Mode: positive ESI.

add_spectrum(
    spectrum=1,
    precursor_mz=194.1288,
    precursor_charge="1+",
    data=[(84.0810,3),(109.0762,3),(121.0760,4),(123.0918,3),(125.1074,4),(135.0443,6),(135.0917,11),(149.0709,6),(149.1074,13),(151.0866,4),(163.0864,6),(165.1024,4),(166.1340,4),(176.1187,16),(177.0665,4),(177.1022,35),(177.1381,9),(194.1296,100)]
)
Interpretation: Ion formula C10H16N3O+; adduct and structure open. Observed at 29 s.
Fragment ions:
m/z 84.0810 C5H10N+ (C5H6N2O lost)
m/z 109.0762 C6H9N2+ (C4H7NO lost)
m/z 121.0760 C7H9N2+ (C3H7NO lost)
m/z 123.0918 C7H11N2+ (C3H5NO lost)
m/z 125.1074 C7H13N2+ (C3H3NO lost)
m/z 135.0917 C8H11N2+ (C2H5NO lost)
m/z 149.0709 C8H9N2O+ (C2H7N lost)
m/z 149.1074 C9H13N2+ (CH3NO lost)
m/z 151.0866 C8H11N2O+ (C2H5N lost)
m/z 163.0864 C9H11N2O+ (CH5N lost)
m/z 165.1024 C9H13N2O+ (CH3N lost)
m/z 166.1340 C9H16N3+ (CO lost)
m/z 176.1187 C10H14N3+ (H2O lost)
m/z 177.1022 C10H13N2O+ (NH3 lost)
m/z 194.1296 C10H16N3O+ (precursor)

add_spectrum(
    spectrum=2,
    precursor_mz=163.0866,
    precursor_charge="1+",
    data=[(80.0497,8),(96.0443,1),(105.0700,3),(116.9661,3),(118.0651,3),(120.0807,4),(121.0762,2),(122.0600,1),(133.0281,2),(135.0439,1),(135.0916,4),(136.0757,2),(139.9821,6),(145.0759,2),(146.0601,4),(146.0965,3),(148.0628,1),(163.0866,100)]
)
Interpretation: Ion formula C9H11N2O+; adduct and structure open. Observed at 87 s.
Fragment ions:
m/z 80.0497 C5H6N+ (C4H5NO lost)
m/z 96.0443 C5H6NO+ (C4H5N lost)
m/z 105.0700 C8H9+ (CH2N2O lost)
m/z 118.0651 C8H8N+ (CH3NO lost)
m/z 120.0807 C8H10N+ (HNCO lost)
m/z 121.0762 C7H9N2+ (C2H2O lost)
m/z 122.0600 C7H8NO+ (C2H3N lost)
m/z 135.0916 C8H11N2+ (CO lost)
m/z 136.0757 C8H10NO+ (HCN lost)
m/z 145.0759 C9H9N2+ (H2O lost)
m/z 146.0601 C9H8NO+ (NH3 lost)
m/z 148.0628 C8H8N2O+•
m/z 163.0866 C9H11N2O+ (precursor)
Chance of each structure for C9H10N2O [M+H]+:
7% demethylcotinine, O=C1CCC(c2cccnc2)N1
4% N-cyclopropylpyridine-3-carboxamide, O=C(NC1CC1)c1cccnc1
89% other

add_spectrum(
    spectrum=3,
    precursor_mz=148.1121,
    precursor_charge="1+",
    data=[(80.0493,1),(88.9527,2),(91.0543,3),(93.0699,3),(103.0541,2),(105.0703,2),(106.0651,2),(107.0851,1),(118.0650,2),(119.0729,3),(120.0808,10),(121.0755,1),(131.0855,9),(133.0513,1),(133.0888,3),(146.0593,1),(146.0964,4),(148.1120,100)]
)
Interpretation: Ion formula C10H14N+; adduct and structure open. Observed at 99 s.
Fragment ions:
m/z 80.0493 C5H6N+ (C5H8 lost)
m/z 91.0543 C7H7+ (C3H7N lost)
m/z 93.0699 C7H9+ (C3H5N lost)
m/z 103.0541 C8H7+ (C2H7N lost)
m/z 105.0703 C8H9+ (C2H5N lost)
m/z 106.0651 C7H8N+ (C3H6 lost)
m/z 107.0851 C8H11+ (C2H3N lost)
m/z 118.0650 C8H8N+ (C2H6 lost)
m/z 119.0729 C8H9N+•
m/z 120.0808 C8H10N+ (C2H4 lost)
m/z 131.0855 C10H11+ (NH3 lost)
m/z 148.1120 C10H14N+ (precursor)

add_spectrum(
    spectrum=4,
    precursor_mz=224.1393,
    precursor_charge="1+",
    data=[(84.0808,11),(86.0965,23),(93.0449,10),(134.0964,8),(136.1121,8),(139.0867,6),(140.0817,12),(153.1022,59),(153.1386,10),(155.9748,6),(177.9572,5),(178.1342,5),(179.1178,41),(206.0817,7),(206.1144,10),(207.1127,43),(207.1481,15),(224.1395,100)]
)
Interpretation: C11H18N3O2+; most likely C11H17N3O2 as [M+H]+. No structure assigned. Observed at 122 s.
Fragment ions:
m/z 84.0808 C5H10N+ (C6H8N2O2 lost)
m/z 86.0965 C5H12N+ (C6H6N2O2 lost)
m/z 93.0449 C5H5N2+ (C6H13NO2 lost)
m/z 134.0964 C9H12N+ (C2H6N2O2 lost)
m/z 136.1121 C9H14N+ (C2H4N2O2 lost)
m/z 139.0867 C7H11N2O+ (C4H7NO lost)
m/z 140.0817 C6H10N3O+ (C5H8O lost)
m/z 153.1022 C8H13N2O+ (C3H5NO lost)
m/z 153.1386 C9H17N2+ (C2HNO2 lost)
m/z 178.1342 C10H16N3+ (CH2O2 lost)
m/z 179.1178 C10H15N2O+ (CH3NO lost)
m/z 207.1127 C11H15N2O2+ (NH3 lost)
m/z 224.1395 C11H18N3O2+ (precursor)

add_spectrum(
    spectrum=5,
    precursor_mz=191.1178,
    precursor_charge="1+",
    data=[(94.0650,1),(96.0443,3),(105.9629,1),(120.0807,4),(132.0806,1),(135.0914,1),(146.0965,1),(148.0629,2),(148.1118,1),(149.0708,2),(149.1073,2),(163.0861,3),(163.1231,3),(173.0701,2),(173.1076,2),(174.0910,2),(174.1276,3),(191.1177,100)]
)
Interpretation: Ion formula C11H15N2O+; adduct and structure open. Observed at 122 s.
Fragment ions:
m/z 94.0650 C6H8N+ (C5H7NO lost)
m/z 96.0443 C5H6NO+ (C6H9N lost)
m/z 120.0807 C8H10N+ (C3H5NO lost)
m/z 132.0806 C9H10N+ (C2H5NO lost)
m/z 135.0914 C8H11N2+ (C3H4O lost)
m/z 146.0965 C10H12N+ (CH3NO lost)
m/z 148.0629 C8H8N2O+•
m/z 148.1118 C10H14N+ (HNCO lost)
m/z 149.0708 C8H9N2O+ (C3H6 lost)
m/z 149.1073 C9H13N2+ (C2H2O lost)
m/z 163.0861 C9H11N2O+ (C2H4 lost)
m/z 163.1231 C10H15N2+ (CO lost)
m/z 173.1076 C11H13N2+ (H2O lost)
m/z 174.0910 C11H12NO+ (NH3 lost)
m/z 191.1177 C11H15N2O+ (precursor)

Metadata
Organism: Homo sapiens
Acquired on: Q Exactive
Preparation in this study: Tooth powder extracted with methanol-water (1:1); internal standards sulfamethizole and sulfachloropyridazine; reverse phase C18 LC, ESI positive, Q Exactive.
Material: tooth powder
Method: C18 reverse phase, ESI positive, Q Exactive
Clinical group: no disease reported
Extract: methanol-water (1:1)
Project: phase2 1000 teeth
